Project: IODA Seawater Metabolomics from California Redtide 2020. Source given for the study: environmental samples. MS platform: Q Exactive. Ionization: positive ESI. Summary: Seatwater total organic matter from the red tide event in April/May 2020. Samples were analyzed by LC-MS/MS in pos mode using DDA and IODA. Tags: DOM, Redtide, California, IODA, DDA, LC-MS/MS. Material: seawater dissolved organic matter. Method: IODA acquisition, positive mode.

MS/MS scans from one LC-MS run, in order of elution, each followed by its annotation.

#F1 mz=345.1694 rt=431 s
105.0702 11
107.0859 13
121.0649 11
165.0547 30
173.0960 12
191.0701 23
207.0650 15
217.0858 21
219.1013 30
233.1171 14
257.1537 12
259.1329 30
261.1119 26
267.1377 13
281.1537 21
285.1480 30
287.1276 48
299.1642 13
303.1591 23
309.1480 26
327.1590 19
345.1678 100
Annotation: Unassigned.

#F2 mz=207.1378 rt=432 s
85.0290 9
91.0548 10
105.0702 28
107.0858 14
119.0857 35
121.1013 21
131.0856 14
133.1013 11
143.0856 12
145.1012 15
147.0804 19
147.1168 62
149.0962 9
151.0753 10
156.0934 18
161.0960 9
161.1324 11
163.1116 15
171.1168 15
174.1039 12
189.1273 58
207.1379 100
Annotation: Likely formula C13H18O2 ([M+H]+, ion C13H19O2+).
Assigned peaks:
m/z 85.0290 C4H5O2+ (C9H14 lost)
m/z 91.0548 C7H7+ (C6H12O2 lost)
m/z 105.0702 C8H9+ (C5H10O2 lost)
m/z 107.0858 C8H11+ (C5H8O2 lost)
m/z 119.0857 C9H11+ (C4H8O2 lost)
m/z 143.0856 C11H11+ (C2H8O2 lost)
m/z 147.0804 C10H11O+ (C3H8O lost)
m/z 147.1168 C11H15+ (C2H4O2 lost)
m/z 149.0962 C10H13O+ (C3H6O lost)
m/z 151.0753 C9H11O2+ (C4H8 lost)
m/z 156.0934 C12H12+•
m/z 161.0960 C11H13O+ (C2H6O lost)
m/z 161.1324 C12H17+ (CH2O2 lost)
m/z 163.1116 C11H15O+ (C2H4O lost)
m/z 171.1168 C13H15+ (2 H2O lost)
m/z 174.1039 C12H14O+•
m/z 189.1273 C13H17O+ (H2O lost)
m/z 207.1379 precursor

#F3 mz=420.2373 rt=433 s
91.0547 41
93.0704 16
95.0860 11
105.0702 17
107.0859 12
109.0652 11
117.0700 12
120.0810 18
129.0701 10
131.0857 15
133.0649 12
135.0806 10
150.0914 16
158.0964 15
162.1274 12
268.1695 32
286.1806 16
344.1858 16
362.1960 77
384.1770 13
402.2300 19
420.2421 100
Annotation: Not annotated.

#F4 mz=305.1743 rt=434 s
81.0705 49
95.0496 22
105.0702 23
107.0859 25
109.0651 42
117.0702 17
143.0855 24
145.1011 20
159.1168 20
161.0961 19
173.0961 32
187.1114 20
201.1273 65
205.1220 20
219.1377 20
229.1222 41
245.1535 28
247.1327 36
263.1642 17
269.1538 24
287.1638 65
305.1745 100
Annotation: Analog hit: Dihydroartemisinin | CC1CCC2C(C)C(O)OC3OC4(C)CCC1C32OO4 | [M+H-2H2O]+ | delta +56.0262 | +C3H4O. Ion formula C18H25O4+. The link is tentative.
Assigned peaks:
m/z 81.0705 C6H9+
m/z 95.0496 C6H7O+
m/z 105.0702 C8H9+
m/z 107.0859 C8H11+ (C10H14O4 lost)
m/z 109.0651 C7H9O+ (C11H16O3 lost)
m/z 117.0702 C9H9+ (C9H16O4 lost)
m/z 143.0855 C11H11+ (C7H14O4 lost)
m/z 161.0961 C11H13O+ (C7H12O3 lost)
m/z 173.0961 C12H13O+ (C6H12O3 lost)
m/z 187.1114 C13H15O+ (C5H10O3 lost)
m/z 201.1273 C14H17O+ (C4H8O3 lost)
m/z 205.1220 C13H17O2+ (C5H8O2 lost)
m/z 219.1377 C14H19O2+ (C4H6O2 lost)
m/z 229.1222 C15H17O2+ (C3H8O2 lost)
m/z 245.1535 C16H21O2+ (C2H4O2 lost)
m/z 247.1327 C15H19O3+ (C3H6O lost)
m/z 269.1538 C18H21O2+ (2 H2O lost)
m/z 287.1638 C18H23O3+ (H2O lost)
m/z 305.1745 precursor

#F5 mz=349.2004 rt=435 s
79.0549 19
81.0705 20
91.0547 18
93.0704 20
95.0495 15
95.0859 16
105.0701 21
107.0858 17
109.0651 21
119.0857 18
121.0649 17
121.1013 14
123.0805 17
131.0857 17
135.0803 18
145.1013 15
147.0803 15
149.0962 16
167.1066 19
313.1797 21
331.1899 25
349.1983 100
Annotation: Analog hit: 4-Androsten-11beta-ol-3,17-dione | CC12CC(O)C3C(CCC4=CC(=O)CCC43C)C1CCC2=O | [M+H]+ | delta +46.0055 | +CH2O2. Likely C20H28O5, observed as [M+H]+. The link is tentative.
Assigned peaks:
m/z 79.0549 C6H7+
m/z 81.0705 C6H9+
m/z 91.0547 C7H7+
m/z 93.0704 C7H9+
m/z 95.0495 C6H7O+
m/z 95.0859 C7H11+
m/z 105.0701 C8H9+
m/z 107.0858 C8H11+
m/z 109.0651 C7H9O+
m/z 119.0857 C9H11+
m/z 121.0649 C8H9O+
m/z 123.0805 C8H11O+
m/z 135.0803 C9H11O+
m/z 147.0803 C10H11O+
m/z 149.0962 C10H13O+
m/z 167.1066 C10H15O2+ (C10H14O3 lost)
m/z 349.1983 precursor

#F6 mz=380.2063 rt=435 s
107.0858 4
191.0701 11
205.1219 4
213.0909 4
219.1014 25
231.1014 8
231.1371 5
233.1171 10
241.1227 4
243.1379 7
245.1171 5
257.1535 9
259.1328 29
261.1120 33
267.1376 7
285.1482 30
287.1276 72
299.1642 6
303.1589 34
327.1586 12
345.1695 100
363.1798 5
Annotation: Likely formula C20H26O6 ([M+NH4]+, ion C20H30NO6+).
Assigned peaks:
m/z 107.0858 C8H11+
m/z 191.0701 C11H11O3+ (C9H19NO3 lost)
m/z 205.1219 C13H17O2+ (C7H13NO4 lost)
m/z 219.1014 C13H15O3+ (C7H15NO3 lost)
m/z 231.1014 C14H15O3+ (C6H15NO3 lost)
m/z 233.1171 C14H17O3+ (C6H13NO3 lost)
m/z 243.1379 C16H19O2+ (C4H11NO4 lost)
m/z 245.1171 C15H17O3+ (C5H13NO3 lost)
m/z 257.1535 C17H21O2+ (C3H9NO4 lost)
m/z 259.1328 C16H19O3+ (C4H11NO3 lost)
m/z 261.1120 C15H17O4+ (C5H13NO2 lost)
m/z 267.1376 C18H19O2+ (C2H11NO4 lost)
m/z 285.1482 C18H21O3+ (C2H9NO3 lost)
m/z 287.1276 C17H19O4+ (C3H11NO2 lost)
m/z 299.1642 C19H23O3+ (CH7NO3 lost)
m/z 303.1589 C18H23O4+ (C2H7NO2 lost)
m/z 327.1586 C20H23O4+ (2 H2O + NH3 lost)
m/z 345.1695 C20H25O5+ (H2O + NH3 lost)
m/z 363.1798 C20H27O6+ (NH3 lost)

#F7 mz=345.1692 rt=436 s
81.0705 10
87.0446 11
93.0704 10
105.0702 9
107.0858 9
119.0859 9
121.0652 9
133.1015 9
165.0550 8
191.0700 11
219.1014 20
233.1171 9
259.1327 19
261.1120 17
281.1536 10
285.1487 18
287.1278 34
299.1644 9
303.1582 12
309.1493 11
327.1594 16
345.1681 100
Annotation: The ion is C20H25O5+.
Assigned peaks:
m/z 81.0705 C6H9+
m/z 87.0446 C4H7O2+
m/z 93.0704 C7H9+
m/z 105.0702 C8H9+
m/z 107.0858 C8H11+
m/z 119.0859 C9H11+
m/z 121.0652 C8H9O+
m/z 165.0550 C9H9O3+ (C11H16O2 lost)
m/z 191.0700 C11H11O3+ (C9H14O2 lost)
m/z 219.1014 C13H15O3+ (C7H10O2 lost)
m/z 233.1171 C14H17O3+ (C6H8O2 lost)
m/z 259.1327 C16H19O3+ (C4H6O2 lost)
m/z 261.1120 C15H17O4+ (C5H8O lost)
m/z 281.1536 C19H21O2+ (CH2O2 + H2O lost)
m/z 285.1487 C18H21O3+ (C2H4O2 lost)
m/z 287.1278 C17H19O4+ (C3H6O lost)
m/z 299.1644 C19H23O3+ (CH2O2 lost)
m/z 303.1582 C18H23O4+ (C2H2O lost)
m/z 309.1493 C20H21O3+ (2 H2O lost)
m/z 327.1594 C20H23O4+ (H2O lost)
m/z 345.1681 precursor

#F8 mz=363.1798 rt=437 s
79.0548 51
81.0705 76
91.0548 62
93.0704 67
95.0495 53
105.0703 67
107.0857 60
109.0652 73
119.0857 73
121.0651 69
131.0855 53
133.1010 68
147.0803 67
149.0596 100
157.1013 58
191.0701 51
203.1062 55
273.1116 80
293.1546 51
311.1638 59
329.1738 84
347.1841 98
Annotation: The ion is C20H27O6+.
Assigned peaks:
m/z 79.0548 C6H7+
m/z 81.0705 C6H9+
m/z 91.0548 C7H7+
m/z 93.0704 C7H9+
m/z 95.0495 C6H7O+
m/z 105.0703 C8H9+
m/z 107.0857 C8H11+
m/z 109.0652 C7H9O+
m/z 119.0857 C9H11+
m/z 121.0651 C8H9O+
m/z 147.0803 C10H11O+
m/z 149.0596 C9H9O2+
m/z 157.1013 C12H13+
m/z 191.0701 C11H11O3+ (C9H16O3 lost)
m/z 203.1062 C13H15O2+ (C7H12O4 lost)
m/z 273.1116 C16H17O4+ (C4H10O2 lost)
